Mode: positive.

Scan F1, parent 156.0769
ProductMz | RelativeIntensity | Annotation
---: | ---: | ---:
74.0967 | 29 | 
83.0605 | 35 | 
93.0447 | 23 | 
95.0604 | 62 | C5H7N2+
110.0713 | 999 | C5H8N3+
111.0746 | 25 | 
156.0768 | 158 | precursor
Annotation: Composition C6H10N3O2+; not identified further. Eluted at 0.2 min.

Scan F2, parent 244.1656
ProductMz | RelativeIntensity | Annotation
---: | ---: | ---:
70.0654 | 999 | C4H8N+
84.0445 | 29 | C4H6NO+
84.0809 | 448 | C5H10N+
86.0965 | 98 | C5H12N+
94.9297 | 44 | 
101.1075 | 61 | C5H13N2+
104.1070 | 124 | 
110.0718 | 46 | C5H8N3+
129.1022 | 316 | C6H13N2O+
130.0864 | 186 | C6H12NO2+
147.1128 | 307 | C6H15N2O2+
156.0770 | 54 | C6H10N3O2+
184.9376 | 284 | 
209.1292 | 39 | 
226.1556 | 111 | C11H20N3O2+
227.1388 | 24 | C11H19N2O3+
244.1657 | 345 | precursor
Annotation: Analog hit: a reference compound | CCCC=CC(=O)NC(CCCCN)C(=O)O | [M+H]+ | delta +0.9952 | +N -CH. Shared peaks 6, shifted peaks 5. Ion C11H22N3O3+, neutral C11H21N3O3. The scaffold is a hypothesis. Eluted at 0.2 min.

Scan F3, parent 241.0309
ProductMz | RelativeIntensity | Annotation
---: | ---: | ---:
70.0290 | 33 | 
74.0062 | 116 | C2H4NS+
74.0239 | 380 | C2H4NO2+
84.0445 | 81 | 
84.0809 | 123 | 
88.0393 | 32 | C3H6NO2+
110.0712 | 53 | 
120.0115 | 814 | C3H6NO2S+
122.0271 | 462 | C3H8NO2S+
130.0501 | 40 | 
151.9836 | 999 | C3H6NO2S2+
153.9989 | 78 | C3H8NO2S2+
166.0020 | 48 | 
177.9989 | 61 | C5H8NO2S2+
184.0127 | 91 | 
195.0256 | 74 | C5H11N2O2S2+
195.0438 | 37 | 
241.0310 | 215 | precursor
Annotation: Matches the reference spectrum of Cystine. Formula C6H12N2O4S2, ion [M+H]+, structure NC(CSSCC(N)C(=O)O)C(=O)O. Eluted at 0.3 min.

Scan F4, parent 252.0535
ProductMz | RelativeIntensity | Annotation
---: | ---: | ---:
60.0448 | 142 | C2H6NO+
84.0445 | 53 | C4H6NO+
86.9899 | 54 | C3H3OS+
100.0216 | 75 | C4H6NS+
102.0549 | 50 | C4H8NO2+
103.0390 | 56 | C4H7O3+
105.0005 | 54 | C3H5O2S+
110.0713 | 61 | 
120.0656 | 417 | C4H10NO3+
122.0270 | 71 | C3H8NO2S+
136.0623 | 76 | 
136.0756 | 66 | C8H10NO+
142.0322 | 65 | C6H8NOS+
148.0605 | 297 | C5H10NO4+
178.0527 | 89 | C6H12NO3S+
206.0482 | 999 | C7H12NO4S+
207.0509 | 43 | 
252.0533 | 190 | precursor
Annotation: Composition C8H14NO6S+; not identified further. Eluted at 0.3 min.

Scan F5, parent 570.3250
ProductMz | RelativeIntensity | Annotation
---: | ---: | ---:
70.0654 | 999 | C4H8N+
84.0809 | 231 | C5H10N+
101.1074 | 39 | 
112.0506 | 28 | 
115.0866 | 78 | C5H11N2O+
129.1022 | 367 | C6H13N2O+
130.0864 | 66 | C6H12NO2+
131.0815 | 115 | C5H11N2O2+
141.1022 | 197 | C7H13N2O+
147.1127 | 184 | C6H15N2O2+
159.0763 | 65 | C6H11N2O3+
169.0971 | 273 | C8H13N2O2+
226.1549 | 239 | C11H20N3O2+
244.1655 | 779 | C11H22N3O3+
256.1281 | 133 | C9H16N6O3+•
315.2024 | 30 | 
412.2559 | 155 | C19H34N5O5+
570.3251 | 240 | precursor
Annotation: C25H44N7O8+; most likely C25H43N7O8 as [M+H]+. No structure assigned. Eluted at 0.4 min.
Chance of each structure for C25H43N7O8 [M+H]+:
- CC(NC(=O)C(N)CO)C(=O)N1CCCC1C(=O)NC(C)C(=O)N1CCCC1C(=O)NC(CCCCN)C(=O)O (in silico) (0.17)
- something else (0.83)

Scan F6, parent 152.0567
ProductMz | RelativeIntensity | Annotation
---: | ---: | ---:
109.0509 | 10 | C4H5N4+
110.0349 | 78 | C4H4N3O+
128.0454 | 21 | 
134.0461 | 5 | C5H4N5+
135.0301 | 118 | C5H3N4O+
136.0142 | 14 | 
152.0567 | 999 | precursor
Annotation: Level 2: guanine | C5H5N5O | [M+H]+ | Nc1nc(=O)c2[nH]cnc2[nH]1. Eluted at 0.4 min.

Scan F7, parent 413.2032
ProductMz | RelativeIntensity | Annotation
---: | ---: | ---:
70.0654 | 829 | C4H8N+
90.0550 | 23 | 
181.0971 | 24 | 
187.1077 | 999 | C8H15N2O3+
188.1113 | 44 | 
199.1077 | 189 | C9H15N2O3+
209.0920 | 32 | 
227.1026 | 112 | C10H15N2O4+
Annotation: C18H29N4O7+; most likely C18H28N4O7 as [M+H]+. No structure assigned. Likely class: Polypeptides. Eluted at 0.4 min.
Chance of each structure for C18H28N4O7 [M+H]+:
- CC(NC(=O)C1CCCN1C(=O)C(CCC(=O)O)NC(=O)C1CCCN1)C(=O)O (in silico) (0.20)
- something else (0.80)

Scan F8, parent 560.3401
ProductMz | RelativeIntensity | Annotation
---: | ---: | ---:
84.0445 | 87 | C4H6NO+
84.0809 | 999 | C5H10N+
86.0964 | 41 | C5H12N+
101.1075 | 88 | C5H13N2+
129.0655 | 43 | C5H9N2O2+
129.1022 | 713 | C6H13N2O+
136.0618 | 149 | C5H6N5+
155.1179 | 95 | C8H15N2O+
159.0271 | 161 | 
197.1659 | 86 | C11H21N2O+
205.0977 | 100 | C11H13N2O2+
214.1552 | 80 | C10H20N3O2+
222.1242 | 91 | C11H16N3O2+
239.1494 | 189 | C10H23O6+
240.1342 | 130 | C11H18N3O3+
242.1499 | 111 | C11H20N3O3+
292.0749 | 47 | 
560.3415 | 208 | precursor
Annotation: C24H46N7O8+; most likely C24H45N7O8 as [M+H]+. No structure assigned. Likely class: Carboxylic acids and derivatives. Eluted at 0.4 min.
Chance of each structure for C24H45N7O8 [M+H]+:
- CC(C)CC(NC(=O)C(CCC(N)=O)NC(=O)C(N)CCCCN)C(=O)NC(C)C(=O)NC(C(=O)O)C(C)O (in silico) (0.12)
- something else (0.88)

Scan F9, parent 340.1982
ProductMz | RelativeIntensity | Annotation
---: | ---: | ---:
70.0655 | 257 | C4H8N+
72.0811 | 39 | 
84.0810 | 136 | C5H10N+
86.0966 | 202 | C5H12N+
110.0713 | 999 | C5H8N3+
129.1023 | 89 | C6H13N2O+
138.0664 | 63 | C6H8N3O+
156.0764 | 123 | C6H10N3O2+
166.0611 | 301 | C7H8N3O2+
178.1344 | 74 | C10H16N3+
181.1083 | 72 | C8H13N4O+
209.1029 | 162 | C9H13N4O2+
223.1551 | 169 | C11H19N4O+
227.1144 | 432 | C9H15N4O3+
234.1242 | 125 | C12H16N3O2+
251.1503 | 300 | C12H19N4O2+
284.1895 | 99 | 
340.1975 | 122 | precursor
Annotation: C15H26N5O4+; most likely C15H25N5O4 as [M+H]+. No structure assigned. Likely class: Polypeptides. Eluted at 0.5 min.
Chance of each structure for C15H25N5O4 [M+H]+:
- CCC(C)C(N)C(=O)NC(Cc1cnc[nH]1)C(=O)NC(C)C(=O)O (0.46)
- CC(C)CC(N)C(=O)NC(Cc1cnc[nH]1)C(=O)NC(C)C(=O)O (0.04)
- something else (0.50)

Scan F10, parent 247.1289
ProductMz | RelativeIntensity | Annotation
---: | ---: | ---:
70.0654 | 999 | C4H8N+
72.0811 | 480 | C4H10N+
84.0446 | 160 | C4H6NO+
84.0809 | 103 | C5H10N+
86.0965 | 259 | C5H12N+
118.0863 | 231 | C5H12NO2+
129.1024 | 35 | 
130.0499 | 58 | C5H8NO3+
136.0753 | 45 | C8H10NO+
143.1178 | 33 | 
148.0602 | 38 | 
184.0972 | 79 | C9H14NO3+
230.1028 | 50 | C10H16NO5+
247.1323 | 24 | 
Annotation: Composition C10H19N2O5+; not identified further. Likely class: Carboxylic acids and derivatives. Eluted at 0.5 min.

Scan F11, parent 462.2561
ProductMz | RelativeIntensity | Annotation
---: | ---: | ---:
70.0655 | 26 | 
84.0809 | 310 | C5H10N+
86.0965 | 26 | 
129.1022 | 999 | C6H13N2O+
130.0497 | 28 | 
130.1054 | 39 | 
136.0615 | 28 | 
147.1130 | 26 | 
175.0712 | 43 | C6H11N2O4+
196.1085 | 20 | 
198.1234 | 43 | C9H16N3O2+
216.1346 | 83 | C9H18N3O3+
243.1700 | 23 | 
260.1967 | 83 | C12H26N3O3+
313.1503 | 38 | 
347.2295 | 49 | C15H31N4O5+
349.1728 | 26 | 
462.2558 | 141 | precursor
Annotation: C19H36N5O8+; most likely C19H35N5O8 as [M+H]+. No structure assigned. Eluted at 0.5 min.
Chance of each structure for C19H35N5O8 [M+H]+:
- CC(C)CC(NC(=O)C(CCCCN)NC(=O)C(CO)NC(=O)C(N)CC(=O)O)C(=O)O (in silico) (0.14)
- CCC(C)C(NC(=O)C(CCCCN)NC(=O)C(CO)NC(=O)C(N)CC(=O)O)C(=O)O (in silico) (0.07)
- something else (0.79)

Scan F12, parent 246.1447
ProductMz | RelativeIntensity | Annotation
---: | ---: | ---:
70.0655 | 426 | C4H8N+
72.0810 | 147 | C4H10N+
84.0445 | 39 | 
84.0809 | 224 | C5H10N+
86.0965 | 729 | C5H12N+
87.0555 | 35 | 
100.0758 | 35 | 
110.0241 | 35 | 
118.0862 | 91 | C5H12NO2+
129.1022 | 85 | C6H13N2O+
141.1022 | 102 | C7H13N2O+
143.1180 | 999 | C7H15N2O+
144.1213 | 35 | 
166.0866 | 193 | C9H12NO2+
171.1125 | 126 | C8H15N2O2+
187.1075 | 107 | C8H15N2O3+
212.0910 | 157 | 
229.1185 | 65 | C10H17N2O4+
Annotation: C10H20N3O4+; most likely C10H19N3O4 as [M+H]+. No structure assigned. Eluted at 0.5 min.

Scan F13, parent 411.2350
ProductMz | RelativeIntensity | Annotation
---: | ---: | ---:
70.0655 | 90 | C4H8N+
84.0811 | 52 | C5H10N+
86.0965 | 141 | C5H12N+
110.0714 | 999 | C5H8N3+
129.1026 | 73 | C6H13N2O+
136.0760 | 48 | C8H10NO+
138.0666 | 74 | C6H8N3O+
144.0656 | 86 | C6H10NO3+
161.0923 | 178 | C6H13N2O3+
178.1343 | 203 | C10H16N3+
206.1295 | 53 | C11H16N3O+
223.1555 | 494 | C11H19N4O+
224.1593 | 25 | 
227.1138 | 47 | C9H15N4O3+
251.1503 | 574 | C12H19N4O2+
252.1533 | 44 | 
274.1772 | 75 | C12H24N3O4+
411.2401 | 182 | precursor
Annotation: C18H31N6O5+; most likely C18H30N6O5 as [M+H]+. No structure assigned. Likely class: Polypeptides. Eluted at 0.5 min.
Chance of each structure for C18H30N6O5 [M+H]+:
- CCC(C)C(NC(=O)C(N)Cc1cnc[nH]1)C(=O)NC(CCC(N)=O)C(=O)OC (in silico) (0.07)
- COC(=O)C(CCC(N)=O)NC(=O)C(CC(C)C)NC(=O)C(N)Cc1cnc[nH]1 (in silico) (0.06)
- something else (0.87)

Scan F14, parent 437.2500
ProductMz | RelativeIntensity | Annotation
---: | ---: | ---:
70.0655 | 828 | C4H8N+
71.0687 | 58 | 
72.0808 | 58 | C4H10N+
84.0444 | 57 | C4H6NO+
84.0808 | 130 | C5H10N+
86.0964 | 293 | C5H12N+
110.0713 | 326 | C5H8N3+
112.0508 | 104 | C4H6N3O+
115.9789 | 60 | 
129.1022 | 120 | C6H13N2O+
136.0621 | 109 | C5H6N5+
156.0767 | 800 | C6H10N3O2+
157.0805 | 63 | 
157.1338 | 109 | C8H17N2O+
235.1190 | 913 | C11H15N4O2+
244.1237 | 58 | 
253.1297 | 999 | C11H17N4O3+
437.2490 | 100 | precursor
Annotation: C20H33N6O5+; most likely C20H32N6O5 as [M+H]+. No structure assigned. Eluted at 0.5 min.
Chance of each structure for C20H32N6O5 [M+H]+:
- CCC(C)C(NC(=O)C(C)N)C(=O)N1CCCC1C(=O)NC(Cc1cnc[nH]1)C(=O)O (in silico) (0.08)
- CC(C)CC(NC(=O)C(C)N)C(=O)N1CCCC1C(=O)NC(Cc1cnc[nH]1)C(=O)O (in silico) (0.07)
- something else (0.85)

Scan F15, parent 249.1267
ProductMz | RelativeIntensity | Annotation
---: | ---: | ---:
55.0547 | 74 | C4H7+
56.9653 | 48 | 
70.0655 | 31 | C4H8N+
72.0811 | 999 | C4H10N+
84.0809 | 31 | C5H10N+
84.9598 | 48 | 
104.0529 | 42 | C4H10NS+
133.0317 | 55 | C5H9O2S+
136.0619 | 136 | 
150.0583 | 256 | C5H12NO2S+
155.1179 | 29 | C8H15N2O+
162.0223 | 29 | 
192.9111 | 34 | 
204.0327 | 47 | 
214.0168 | 32 | 
222.0436 | 250 | 
240.0543 | 56 | 
Annotation: C10H20N2O3S, [M+H]+: CSCCC(NC(=O)C(N)C(C)C)C(=O)O or an isomer (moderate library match). Eluted at 0.5 min.

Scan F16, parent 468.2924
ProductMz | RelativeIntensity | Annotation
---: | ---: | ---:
58.0428 | 41 | 
70.0655 | 999 | C4H8N+
84.0809 | 297 | C5H10N+
110.0716 | 67 | C5H8N3+
112.0507 | 120 | C4H6N3O+
112.0869 | 545 | C5H10N3+
126.0554 | 59 | C6H8NO2+
129.1023 | 213 | C6H13N2O+
136.0620 | 63 | C5H6N5+
149.8376 | 60 | 
152.0568 | 300 | C5H6N5O+
157.1090 | 214 | C6H13N4O+
192.1140 | 64 | C10H14N3O+
215.1393 | 291 | C10H19N2O3+
237.1345 | 128 | C11H17N4O2+
312.1920 | 91 | C15H26N3O4+
391.7599 | 52 | 
468.2954 | 688 | precursor
Annotation: C21H38N7O5+; most likely C21H37N7O5 as [M+H]+. No structure assigned. Eluted at 0.5 min.
Chance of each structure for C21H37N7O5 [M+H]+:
- CC(C)C(NC(=O)C1CCCN1C(=O)C1CCCN1C(=O)C(N)CCCNC(=N)N)C(=O)O (in silico) (0.21)
- something else (0.79)

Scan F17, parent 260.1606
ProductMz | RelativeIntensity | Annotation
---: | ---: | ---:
70.0656 | 75 | C4H8N+
72.0812 | 82 | C4H10N+
83.0605 | 472 | C4H7N2+
84.0445 | 568 | C4H6NO+
84.0808 | 35 | 
86.0965 | 687 | C5H12N+
101.0710 | 110 | C4H9N2O+
104.1068 | 36 | 
129.0661 | 104 | C5H9N2O2+
132.1020 | 587 | C6H14NO2+
141.0658 | 78 | C6H9N2O2+
162.0762 | 69 | C6H12NO4+
196.1442 | 185 | C10H18N3O+
197.1284 | 661 | C10H17N2O2+
198.1319 | 36 | 
242.1501 | 999 | C11H20N3O3+
243.1336 | 431 | C11H19N2O4+
243.1545 | 39 | 
Annotation: C11H22N3O4+; most likely C11H21N3O4 as [M+H]+. No structure assigned. Eluted at 0.6 min.
Chance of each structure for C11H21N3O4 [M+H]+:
- Gln-Ile, CCC(C)C(NC(=O)C(N)CCC(N)=O)C(=O)O (0.10)
- Gln-Leu, CC(C)CC(NC(=O)C(N)CCC(N)=O)C(=O)O (0.06)
- something else (0.84)

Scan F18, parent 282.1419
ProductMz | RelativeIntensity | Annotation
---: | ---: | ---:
70.0656 | 39 | 
72.0811 | 623 | C4H10N+
73.0843 | 26 | 
84.0813 | 31 | 
110.0714 | 117 | C5H8N3+
116.0708 | 23 | 
119.0494 | 40 | C8H7O+
120.0809 | 70 | C8H10N+
136.0758 | 999 | C8H10NO+
137.0794 | 140 | 
150.0778 | 101 | 
151.0482 | 138 | C5H8N2NaO2+
152.0316 | 135 | C5H7NNaO3+
165.0549 | 27 | 
169.0585 | 248 | C5H10N2NaO3+
182.0813 | 130 | C9H12NO3+
195.1121 | 36 | 
282.1425 | 373 | precursor
Annotation: C11H21N3NaO4+; most likely C11H21N3O4 as [M+Na]+. No structure assigned. Likely class: Carboxylic acids and derivatives. Another ion of the same compound would help confirm this. Eluted at 0.6 min.

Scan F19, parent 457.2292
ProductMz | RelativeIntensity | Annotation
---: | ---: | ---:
70.0655 | 999 | C4H8N+
126.0678 | 36 | 
129.1028 | 38 | 
134.0814 | 50 | C5H12NO3+
161.8544 | 34 | 
163.1671 | 33 | 
199.1073 | 144 | C9H15N2O3+
231.1340 | 775 | C10H19N2O4+
247.9274 | 33 | 
Annotation: Composition C20H33N4O8+; not identified further. Eluted at 0.6 min.

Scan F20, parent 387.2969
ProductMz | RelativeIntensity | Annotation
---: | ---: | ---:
70.0654 | 23 | 
72.0811 | 38 | 
84.0809 | 999 | C5H10N+
85.0649 | 27 | 
85.0842 | 23 | 
102.0913 | 42 | C5H12NO+
129.1387 | 140 | C7H17N2+
167.1544 | 37 | 
175.1446 | 23 | 
183.1492 | 197 | C10H19N2O+
211.1433 | 42 | C11H19N2O2+
228.2072 | 123 | C12H26N3O+
256.2025 | 72 | C13H26N3O2+
274.2122 | 148 | C13H28N3O3+
387.2973 | 737 | precursor
Annotation: C19H39N4O4+; most likely C19H38N4O4 as [M+H]+. No structure assigned. Likely class: Carboxylic acids and derivatives. Eluted at 0.7 min.

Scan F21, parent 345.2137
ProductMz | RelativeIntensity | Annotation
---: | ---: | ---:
70.0653 | 62 | C4H8N+
84.0811 | 53 | C5H10N+
86.0965 | 999 | C5H12N+
115.0867 | 133 | C5H11N2O+
129.1022 | 57 | C6H13N2O+
136.0619 | 77 | 
143.0814 | 71 | C6H11N2O2+
152.0567 | 170 | 
203.1391 | 189 | C9H19N2O3+
Annotation: C15H29N4O5+; most likely C15H28N4O5 as [M+H]+. No structure assigned. Likely class: Polypeptides. Eluted at 0.8 min.
Chance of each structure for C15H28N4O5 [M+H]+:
- CC(C)CC(NC(=O)C(C)NC(=O)C(C)N)C(=O)NC(C)C(=O)O (in silico) (0.13)
- CCC(C)C(NC(=O)C(C)NC(=O)C(C)N)C(=O)NC(C)C(=O)O (in silico) (0.07)
- something else (0.80)

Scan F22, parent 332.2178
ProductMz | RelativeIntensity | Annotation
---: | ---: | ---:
72.0810 | 566 | C4H10N+
86.0966 | 999 | C5H12N+
136.0615 | 87 | 
185.1651 | 647 | C10H21N2O+
213.1597 | 102 | C11H21N2O2+
Annotation: Composition C15H30N3O5+; not identified further. Eluted at 0.8 min.
Chance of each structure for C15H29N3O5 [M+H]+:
- Leu-Val-Thr, CC(C)CC(N)C(=O)NC(C(=O)NC(C(=O)O)C(C)O)C(C)C (0.23)
- Val-Leu-Thr, CC(C)CC(NC(=O)C(N)C(C)C)C(=O)NC(C(=O)O)C(C)O (0.10)
- Val-Ile-Thr, CCC(C)C(NC(=O)C(N)C(C)C)C(=O)NC(C(=O)O)C(C)O (0.10)
- something else (0.57)

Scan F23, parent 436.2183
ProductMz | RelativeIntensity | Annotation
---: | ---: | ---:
53.0838 | 21 | 
81.9840 | 27 | 
84.0447 | 95 | C4H6NO+
101.0709 | 43 | C4H9N2O+
115.0867 | 130 | C5H11N2O+
120.0809 | 999 | C8H10N+
130.0498 | 355 | C5H8NO3+
143.0814 | 56 | C6H11N2O2+
147.0765 | 798 | C5H11N2O3+
277.1200 | 38 | 
294.1443 | 282 | C14H20N3O4+
300.2945 | 26 | 
337.1473 | 162 | 
375.8425 | 31 | 
388.4581 | 30 | 
436.2180 | 243 | precursor
Annotation: C20H30N5O6+; most likely C20H29N5O6 as [M+H]+. No structure assigned. Eluted at 0.9 min.
Chance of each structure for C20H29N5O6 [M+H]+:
- CC(N)C(=O)NC(C)C(=O)NC(Cc1ccccc1)C(=O)NC(CCC(N)=O)C(=O)O (in silico) (0.20)
- something else (0.80)

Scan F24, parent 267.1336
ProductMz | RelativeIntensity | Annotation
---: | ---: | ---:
56.0502 | 79 | C3H6N+
57.0395 | 40 | 
74.0603 | 999 | C3H8NO+
120.0806 | 385 | C8H10N+ phenylalanine immonium
166.0863 | 598 | C9H12NO2+ (*NC(Cc1ccccc1)C(=O)O)
221.1280 | 60 | C12H17N2O2+
Annotation: H-Thr-Phe-OH, C13H18N2O4, [M+H]+, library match (level 2). SMILES CC(O)C(N)C(=O)NC(Cc1ccccc1)C(=O)O. Eluted at 0.9 min.

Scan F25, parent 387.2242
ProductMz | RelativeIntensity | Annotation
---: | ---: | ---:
70.0654 | 999 | C4H8N+
74.0605 | 59 | C3H8NO+
86.0966 | 104 | C5H12N+
95.9770 | 45 | 
105.8681 | 45 | 
118.0862 | 46 | C5H12NO2+
127.0865 | 71 | C6H11N2O+
133.0426 | 47 | 
141.1023 | 204 | C7H13N2O+
169.0975 | 239 | C8H13N2O2+
171.1130 | 502 | C8H15N2O2+
189.1236 | 110 | C8H17N2O3+
199.1088 | 312 | C9H15N2O3+
270.1448 | 269 | C12H20N3O4+
286.1772 | 166 | C13H24N3O4+
317.6886 | 52 | 
387.2234 | 207 | precursor
Annotation: C17H31N4O6+; most likely C17H30N4O6 as [M+H]+. No structure assigned. Eluted at 1.0 min.
Chance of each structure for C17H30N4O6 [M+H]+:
- CC(NC(=O)C1CCCN1C(=O)C(N)C(C)O)C(=O)NC(C(=O)O)C(C)C (in silico) (0.20)
- something else (0.80)

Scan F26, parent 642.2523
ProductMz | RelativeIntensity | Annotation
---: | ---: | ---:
51.9154 | 36 | 
70.0655 | 551 | C4H8N+
110.0714 | 598 | C5H8N3+
156.0770 | 999 | C6H10N3O2+
221.2454 | 45 | 
235.1186 | 655 | 
244.8387 | 44 | 
247.1058 | 79 | 
253.1299 | 579 | C11H17N4O3+
283.9394 | 51 | 
Annotation: Composition C29H36N7O10+; not identified further. Likely class: Polypeptides. Eluted at 1.1 min.

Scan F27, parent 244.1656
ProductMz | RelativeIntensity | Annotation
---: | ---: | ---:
51.0010 | 57 | 
70.0655 | 999 | C4H8N+
84.0810 | 376 | C5H10N+
85.0286 | 366 | C4H5O2+
86.0968 | 59 | C5H12N+
129.1021 | 146 | C6H13N2O+
130.0863 | 125 | C6H12NO2+
134.8297 | 64 | 
147.1133 | 346 | C6H15N2O2+
244.1651 | 276 | precursor
Annotation: C11H22N3O3+; most likely C11H21N3O3 as [M+H]+. No structure assigned. Likely class: Carboxylic acids and derivatives. Eluted at 1.2 min.
Chance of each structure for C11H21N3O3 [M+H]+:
- Lysylproline, NCCCCC(N)C(=O)N1CCCC1C(=O)O (0.08)
- prolyllysine, NCCCCC(NC(=O)C1CCCN1)C(=O)O (0.08)
- something else (0.84)

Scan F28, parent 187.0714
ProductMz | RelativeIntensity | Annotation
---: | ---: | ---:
70.0655 | 999 | C4H8N+
83.0858 | 122 | C6H11+
84.9597 | 59 | 
88.0216 | 569 | 
88.0394 | 250 | C3H6NO2+
96.0446 | 95 | C5H6NO+
113.0714 | 60 | C5H9N2O+
115.0867 | 97 | C5H11N2O+
141.0660 | 808 | C6H9N2O2+
146.0599 | 286 | 
159.0765 | 81 | C6H11N2O3+
164.9856 | 85 | 
Annotation: Composition C7H11N2O4+; not identified further. Eluted at 1.3 min.

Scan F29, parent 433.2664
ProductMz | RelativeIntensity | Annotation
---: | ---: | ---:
60.0617 | 45 | 
70.0655 | 277 | C4H8N+
74.0608 | 68 | C3H8NO+
86.0966 | 900 | C5H12N+
129.1024 | 62 | C6H13N2O+
136.9055 | 53 | 
173.1286 | 999 | C8H17N2O2+
201.1237 | 473 | C9H17N2O3+
217.8005 | 59 | 
233.1497 | 405 | C10H21N2O4+
332.3409 | 66 | 
Annotation: C19H37N4O7+; most likely C19H36N4O7 as [M+H]+. No structure assigned. Eluted at 1.5 min.

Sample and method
Organism: Mus musculus
MS platform: Q Exactive
Preparation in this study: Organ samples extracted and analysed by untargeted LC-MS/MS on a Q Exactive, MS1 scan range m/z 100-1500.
Sex: female
Data set: ABX 3D Mouse Plates 22-28
